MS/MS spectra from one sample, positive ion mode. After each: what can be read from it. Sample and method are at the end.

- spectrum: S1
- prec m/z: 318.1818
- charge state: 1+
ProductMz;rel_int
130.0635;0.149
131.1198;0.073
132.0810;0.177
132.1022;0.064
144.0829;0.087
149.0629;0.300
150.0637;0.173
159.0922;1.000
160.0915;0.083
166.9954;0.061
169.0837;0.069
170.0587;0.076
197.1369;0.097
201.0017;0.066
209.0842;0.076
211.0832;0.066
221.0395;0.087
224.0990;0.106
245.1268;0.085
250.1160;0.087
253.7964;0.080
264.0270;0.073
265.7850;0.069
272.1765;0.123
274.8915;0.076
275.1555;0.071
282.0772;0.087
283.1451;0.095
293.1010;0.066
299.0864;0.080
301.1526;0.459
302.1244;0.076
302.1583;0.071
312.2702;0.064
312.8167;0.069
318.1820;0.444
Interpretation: Likely formula C17H23N3O3 ([M+H]+, ion C17H24N3O3+). Class: Carboxylic acids and derivatives. RT 2.8 min.
Fragment ions: 318.1820 C17H24N3O3+ (precursor); 283.1451 C17H19N2O2+ (H2O + NH3 lost); 272.1765 C16H22N3O+ (CH2O2 lost); 159.0922 C10H11N2+; 132.1022 C6H14NO2+; 132.0810 C9H10N+
Chance of each structure for C17H23N3O3 [M+H]+: tryptophylisoleucine, CCC(C)C(NC(=O)C(N)Cc1c[nH]c2ccccc12)C(=O)O, p=39%; CC(C)CC(NC(=O)C(N)Cc1c[nH]c2ccccc12)C(=O)O, p=14%; something else, p=47%

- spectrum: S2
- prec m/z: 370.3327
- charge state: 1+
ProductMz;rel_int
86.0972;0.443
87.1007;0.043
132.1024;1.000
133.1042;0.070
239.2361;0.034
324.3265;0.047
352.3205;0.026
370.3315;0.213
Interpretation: Leu-C16:0, C22H43NO3, [M+H]+, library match (level 2). SMILES C(CCCCCCCCCCCCCC)C(=O)NC(CC(C)C)C(=O)O Branching and double-bond position are not determined by this spectrum. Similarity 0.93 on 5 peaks. RT 7.4 min.
Fragment ions: 370.3315 C22H44NO3+ (precursor); 352.3205 C22H42NO2+ (H2O lost); 324.3265 C21H42NO+ (CH2O2 lost); 239.2361 C16H31O+; 132.1024 C6H14NO2+; 86.0972 C5H12N+

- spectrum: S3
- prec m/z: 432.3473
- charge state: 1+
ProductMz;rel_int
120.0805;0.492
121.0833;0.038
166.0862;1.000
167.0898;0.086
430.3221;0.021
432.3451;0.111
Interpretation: [M+H]+ of C27H45NO3; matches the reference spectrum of CCCCCCCCCCCCCCCCCC(=O)NC(Cc1ccccc1)C(=O)O. Branching and double-bond position are not determined by this spectrum. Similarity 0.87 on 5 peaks. RT 8.0 min.
Fragment ions: 432.3451 C27H46NO3+ (precursor); 166.0862 C9H12NO2+; 120.0805 C8H10N+

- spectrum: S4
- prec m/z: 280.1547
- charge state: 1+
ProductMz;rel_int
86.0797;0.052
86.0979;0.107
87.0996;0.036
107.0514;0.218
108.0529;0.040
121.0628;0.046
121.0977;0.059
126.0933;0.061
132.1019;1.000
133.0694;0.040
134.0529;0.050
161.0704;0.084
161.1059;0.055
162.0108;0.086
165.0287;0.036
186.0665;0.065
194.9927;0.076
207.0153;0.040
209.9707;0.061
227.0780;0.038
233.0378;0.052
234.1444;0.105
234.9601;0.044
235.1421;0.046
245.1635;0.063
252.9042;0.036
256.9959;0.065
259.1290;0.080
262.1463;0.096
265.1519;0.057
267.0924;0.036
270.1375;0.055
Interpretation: The ion is C15H22NO4+. Class: Carboxylic acids and derivatives. RT 3.2 min.
Fragment ions: 262.1463 C15H20NO3+ (H2O lost); 132.1019 C6H14NO2+; 86.0979 C5H12N+

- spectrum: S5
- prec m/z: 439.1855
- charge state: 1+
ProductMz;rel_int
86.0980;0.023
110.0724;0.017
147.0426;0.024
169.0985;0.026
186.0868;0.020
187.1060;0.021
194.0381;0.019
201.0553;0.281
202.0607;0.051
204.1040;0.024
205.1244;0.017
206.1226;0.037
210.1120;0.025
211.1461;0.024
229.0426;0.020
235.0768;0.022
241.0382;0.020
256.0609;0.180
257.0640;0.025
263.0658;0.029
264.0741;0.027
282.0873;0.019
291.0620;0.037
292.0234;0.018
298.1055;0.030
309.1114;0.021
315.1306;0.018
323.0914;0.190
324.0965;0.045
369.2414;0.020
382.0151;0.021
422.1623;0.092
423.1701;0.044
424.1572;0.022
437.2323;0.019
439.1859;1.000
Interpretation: The ion is C24H27N2O6+. RT 2.8 min.
Fragment ions: 439.1859 C24H27N2O6+ (precursor); 423.1701 C24H25NO6+•; 422.1623 C24H24NO6+ (NH3 lost); 323.0914 C19H15O5+; 291.0620 C13H11N2O6+; 263.0658 C12H11N2O5+; 256.0609 C14H10NO4+; 235.0768 C16H11O2+; 211.1461 C11H19N2O2+; 210.1120 C11H16NO3+; 205.1244 C13H17O2+; 204.1040 C12H14NO2+; 201.0553 C12H9O3+; 169.0985 C8H13N2O2+; 86.0980 C5H12N+

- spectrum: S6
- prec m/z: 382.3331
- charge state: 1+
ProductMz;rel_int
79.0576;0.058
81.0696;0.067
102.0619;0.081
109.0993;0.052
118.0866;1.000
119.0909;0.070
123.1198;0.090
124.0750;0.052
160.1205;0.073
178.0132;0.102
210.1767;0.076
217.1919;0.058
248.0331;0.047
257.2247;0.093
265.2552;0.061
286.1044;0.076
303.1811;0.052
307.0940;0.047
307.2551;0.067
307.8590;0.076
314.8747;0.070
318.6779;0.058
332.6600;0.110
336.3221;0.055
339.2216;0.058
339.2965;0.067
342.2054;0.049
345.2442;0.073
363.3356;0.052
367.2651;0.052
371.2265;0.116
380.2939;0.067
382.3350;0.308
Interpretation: Likely formula C23H43NO3 ([M+H]+, ion C23H44NO3+). Class: Carboxylic acids and derivatives. RT 6.2 min.
Fragment ions: 382.3350 C23H44NO3+ (precursor); 265.2552 C18H33O+; 124.0750 C7H10NO+; 118.0866 C5H12NO2+; 81.0696 C6H9+

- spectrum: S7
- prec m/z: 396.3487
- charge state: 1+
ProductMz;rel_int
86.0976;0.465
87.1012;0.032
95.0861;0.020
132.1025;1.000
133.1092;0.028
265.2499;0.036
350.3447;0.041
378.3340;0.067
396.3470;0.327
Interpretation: C24H45NO3, seen as [M+H]+: FA 18:1 amide of leucine. Compound class: N-acyl amide. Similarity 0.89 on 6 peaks. RT 7.6 min.
Fragment ions: 396.3470 C24H46NO3+ (precursor); 350.3447 C23H44NO+ (CH2O2 lost); 132.1025 C6H14NO2+; 86.0976 C5H12N+

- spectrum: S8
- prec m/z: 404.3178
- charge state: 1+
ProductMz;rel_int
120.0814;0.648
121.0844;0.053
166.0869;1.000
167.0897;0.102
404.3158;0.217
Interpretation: Phe-C16:0, C25H41NO3, [M+H]+, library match (level 2). SMILES CCCCCCCCCCCCCCCC(=O)NC(Cc1ccccc1)C(=O)O The spectrum does not separate it from FA 16:0 amide of phenylalanine. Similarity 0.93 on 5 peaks. RT 7.4 min.
Fragment ions: 404.3158 C25H42NO3+ (precursor); 166.0869 C9H12NO2+; 120.0814 C8H10N+

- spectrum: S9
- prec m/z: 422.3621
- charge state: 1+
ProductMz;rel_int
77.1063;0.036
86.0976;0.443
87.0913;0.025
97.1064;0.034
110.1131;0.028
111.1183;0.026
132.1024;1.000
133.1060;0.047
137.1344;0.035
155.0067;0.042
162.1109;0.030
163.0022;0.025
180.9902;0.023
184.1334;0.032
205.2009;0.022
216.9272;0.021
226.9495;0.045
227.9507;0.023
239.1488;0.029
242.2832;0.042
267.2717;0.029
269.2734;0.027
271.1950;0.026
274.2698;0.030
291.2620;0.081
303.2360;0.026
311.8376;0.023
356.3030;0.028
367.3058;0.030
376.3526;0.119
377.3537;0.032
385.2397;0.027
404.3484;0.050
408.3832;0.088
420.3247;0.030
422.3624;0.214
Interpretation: Likely formula C26H47NO3 ([M+H]+, ion C26H48NO3+). Class: Carboxylic acids and derivatives. RT 7.8 min.
Fragment ions: 422.3624 C26H48NO3+ (precursor); 242.2832 C16H36N+; 132.1024 C6H14NO2+; 86.0976 C5H12N+

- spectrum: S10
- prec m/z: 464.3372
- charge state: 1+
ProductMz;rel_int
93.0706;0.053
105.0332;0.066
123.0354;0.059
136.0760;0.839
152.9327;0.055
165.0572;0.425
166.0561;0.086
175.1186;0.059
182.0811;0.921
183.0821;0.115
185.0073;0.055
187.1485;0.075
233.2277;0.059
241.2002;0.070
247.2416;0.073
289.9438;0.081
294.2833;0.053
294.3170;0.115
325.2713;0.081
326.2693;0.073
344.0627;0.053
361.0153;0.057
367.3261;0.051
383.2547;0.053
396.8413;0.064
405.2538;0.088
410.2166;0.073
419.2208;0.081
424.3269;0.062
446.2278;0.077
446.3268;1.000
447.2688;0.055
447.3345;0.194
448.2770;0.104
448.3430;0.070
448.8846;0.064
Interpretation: The ion is C27H46NO5+. Class: Carboxylic acids and derivatives. RT 5.9 min.
Fragment ions: 447.3345 C27H45NO4+•; 446.3268 C27H44NO4+ (H2O lost); 326.2693 C19H36NO3+; 294.3170 C20H40N+; 247.2416 C18H31+; 233.2277 C17H29+; 187.1485 C14H19+; 182.0811 C9H12NO3+; 165.0572 C12H7N+•; 136.0760 C8H10NO+; 105.0332 C7H5O+; 93.0706 C7H9+

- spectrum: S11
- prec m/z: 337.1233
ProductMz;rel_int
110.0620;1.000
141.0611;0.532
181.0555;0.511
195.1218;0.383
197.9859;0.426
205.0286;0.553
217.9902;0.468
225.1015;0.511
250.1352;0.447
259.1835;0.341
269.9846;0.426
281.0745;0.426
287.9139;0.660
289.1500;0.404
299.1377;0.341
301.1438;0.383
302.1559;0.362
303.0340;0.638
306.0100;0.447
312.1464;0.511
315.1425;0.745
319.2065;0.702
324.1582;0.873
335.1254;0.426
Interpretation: Unknown. RT 6.0 min.

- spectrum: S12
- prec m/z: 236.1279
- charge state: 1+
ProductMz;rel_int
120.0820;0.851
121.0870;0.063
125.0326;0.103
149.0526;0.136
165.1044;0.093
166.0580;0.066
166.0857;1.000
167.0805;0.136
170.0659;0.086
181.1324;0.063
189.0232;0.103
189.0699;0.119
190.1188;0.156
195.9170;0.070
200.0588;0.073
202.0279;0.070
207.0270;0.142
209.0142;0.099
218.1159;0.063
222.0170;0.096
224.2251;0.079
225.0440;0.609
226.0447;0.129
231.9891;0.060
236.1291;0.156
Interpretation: Likely formula C13H17NO3 ([M+H]+, ion C13H18NO3+). RT 3.3 min.
Fragment ions: 236.1291 C13H18NO3+ (precursor); 166.0857 C9H12NO2+ (C4H6O lost); 120.0820 C8H10N+
Chance of each structure for C13H17NO3 [M+H]+: Phe-C4:0, CCCC(=O)NC(Cc1ccccc1)C(=O)O, p=20%; 2-(2-methylpropanoylamino)-3-phenylpropanoic acid, CC(C)C(=O)NC(Cc1ccccc1)C(=O)O, p=12%; something else, p=68%

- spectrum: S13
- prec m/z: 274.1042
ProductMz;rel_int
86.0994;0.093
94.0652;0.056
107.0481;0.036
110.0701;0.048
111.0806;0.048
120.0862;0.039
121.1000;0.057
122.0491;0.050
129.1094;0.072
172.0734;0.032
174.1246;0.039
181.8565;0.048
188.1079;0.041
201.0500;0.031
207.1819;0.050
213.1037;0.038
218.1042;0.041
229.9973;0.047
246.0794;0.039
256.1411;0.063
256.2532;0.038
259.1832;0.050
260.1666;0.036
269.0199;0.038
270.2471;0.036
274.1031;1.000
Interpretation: No confident match or formula. RT 2.7 min.

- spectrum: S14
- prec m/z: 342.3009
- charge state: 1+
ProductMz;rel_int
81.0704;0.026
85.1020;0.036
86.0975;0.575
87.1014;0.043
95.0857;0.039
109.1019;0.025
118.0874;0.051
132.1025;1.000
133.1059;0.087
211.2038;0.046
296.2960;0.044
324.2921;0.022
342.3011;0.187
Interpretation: Likely formula C20H39NO3 ([M+H]+, ion C20H40NO3+). Class: Carboxylic acids and derivatives. RT 6.9 min.
Fragment ions: 342.3011 C20H40NO3+ (precursor); 296.2960 C19H38NO+ (CH2O2 lost); 132.1025 C6H14NO2+; 118.0874 C5H12NO2+; 86.0975 C5H12N+
Chance of each structure for C20H39NO3 [M+H]+: Leu-C14:0, CCCCCCCCCCCCCC(=O)NC(CC(C)C)C(=O)O, p=30%; something else, p=70%

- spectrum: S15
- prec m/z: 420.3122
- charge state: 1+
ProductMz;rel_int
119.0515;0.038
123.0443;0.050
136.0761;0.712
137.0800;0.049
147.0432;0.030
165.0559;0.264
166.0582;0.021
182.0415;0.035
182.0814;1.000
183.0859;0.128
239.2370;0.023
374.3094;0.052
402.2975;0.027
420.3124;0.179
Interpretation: [M+H]+ of Tyr-C16:0 (C25H41NO4); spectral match. C(=O)(CCCCCCCCCCCCCCC)NC(Cc1ccc(O)cc1)C(=O)O Chain isomers are possible. Class: Organic acids and derivatives > Carboxylic acids and derivatives. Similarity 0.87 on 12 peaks. RT 6.7 min.
Fragment ions: 420.3124 C25H42NO4+ (precursor); 182.0814 C9H12NO3+; 165.0559 C9H9O3+; 136.0761 C8H10NO+; 123.0443 C7H7O2+

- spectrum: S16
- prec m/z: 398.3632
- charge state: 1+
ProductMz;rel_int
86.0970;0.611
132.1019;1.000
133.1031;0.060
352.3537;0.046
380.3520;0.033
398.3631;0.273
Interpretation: C24H47NO3, [M+H]+, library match (level 2). SMILES CCCCCCCCCCCCCCCCCC(=O)NC(CC(C)C)C(=O)O Branching and double-bond position are not determined by this spectrum. RT 8.0 min.
Fragment ions: 398.3631 C24H48NO3+ (precursor); 132.1019 C6H14NO2+; 86.0970 C5H12N+

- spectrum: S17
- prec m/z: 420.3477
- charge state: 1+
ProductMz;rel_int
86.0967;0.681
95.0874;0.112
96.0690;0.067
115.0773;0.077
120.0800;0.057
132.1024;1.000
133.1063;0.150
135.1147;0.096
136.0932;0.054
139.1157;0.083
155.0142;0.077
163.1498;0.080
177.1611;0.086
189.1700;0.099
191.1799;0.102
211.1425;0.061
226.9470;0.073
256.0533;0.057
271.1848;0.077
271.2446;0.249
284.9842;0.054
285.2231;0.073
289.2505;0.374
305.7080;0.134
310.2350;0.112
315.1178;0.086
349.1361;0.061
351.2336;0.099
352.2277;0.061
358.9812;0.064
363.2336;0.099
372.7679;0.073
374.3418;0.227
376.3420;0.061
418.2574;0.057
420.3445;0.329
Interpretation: The ion is C26H46NO3+. RT 7.4 min.
Fragment ions: 420.3445 C26H46NO3+ (precursor); 374.3418 C25H44NO+ (CH2O2 lost); 271.2446 C20H31+; 191.1799 C14H23+; 163.1498 C12H19+; 132.1024 C6H14NO2+; 120.0800 C8H10N+; 86.0967 C5H12N+

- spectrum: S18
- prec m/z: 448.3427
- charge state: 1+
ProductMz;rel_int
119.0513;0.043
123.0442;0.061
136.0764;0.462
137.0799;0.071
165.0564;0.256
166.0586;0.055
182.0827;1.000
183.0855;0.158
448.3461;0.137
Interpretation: C27H45NO4, [M+H]+, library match (level 2). SMILES CCCCCCCCCCCCCCCCCC(=O)NC(Cc1ccc(O)cc1)C(=O)O Chain, branch and double-bond positions are not determined. RT 7.3 min.
Fragment ions: 448.3461 C27H46NO4+ (precursor); 182.0827 C9H12NO3+; 165.0564 C9H9O3+; 136.0764 C8H10NO+; 123.0442 C7H7O2+

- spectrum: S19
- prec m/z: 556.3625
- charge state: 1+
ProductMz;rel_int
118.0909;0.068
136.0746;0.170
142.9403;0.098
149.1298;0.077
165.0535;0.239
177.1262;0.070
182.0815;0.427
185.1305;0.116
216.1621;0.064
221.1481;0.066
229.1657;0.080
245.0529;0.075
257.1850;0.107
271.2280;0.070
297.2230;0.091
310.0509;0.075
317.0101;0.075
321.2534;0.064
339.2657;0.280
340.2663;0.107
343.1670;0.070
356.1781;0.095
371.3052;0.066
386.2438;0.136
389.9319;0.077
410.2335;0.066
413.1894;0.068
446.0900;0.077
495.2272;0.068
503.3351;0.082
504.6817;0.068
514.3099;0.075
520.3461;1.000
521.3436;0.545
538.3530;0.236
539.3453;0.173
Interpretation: The ion is C33H50NO6+. Class: Steroids and steroid derivatives. RT 5.0 min.
Fragment ions: 538.3530 C33H48NO5+ (H2O lost); 520.3461 C33H46NO4+ (2 H2O lost); 503.3351 C30H47O6+ (C3H3N lost); 410.2335 C25H32NO4+; 386.2438 C24H34O4+•; 297.2230 C21H29O+; 271.2280 C16H31O3+; 182.0815 C9H12NO3+
Chance of each structure for C33H49NO6 [M+H]+: Tyr-DCA, CC(CCC(=O)NC(Cc1ccc(O)cc1)C(=O)O)C1CCC2C3CCC4CC(O)CCC4(C)C3CC(O)C12C, p=17%; Tyr-CDCA, CC(CCC(=O)NC(Cc1ccc(O)cc1)C(=O)O)C1CCC2C3C(O)CC4CC(O)CCC4(C)C3CCC12C, p=6%; something else, p=77%

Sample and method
Organism: Homo sapiens
Acquired on: impact
Clinical group: healthy
Time: day 2
Method: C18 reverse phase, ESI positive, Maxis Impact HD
Material: feces
Extract: ethanol-water (9:1)
Title: Malawi Legume Study
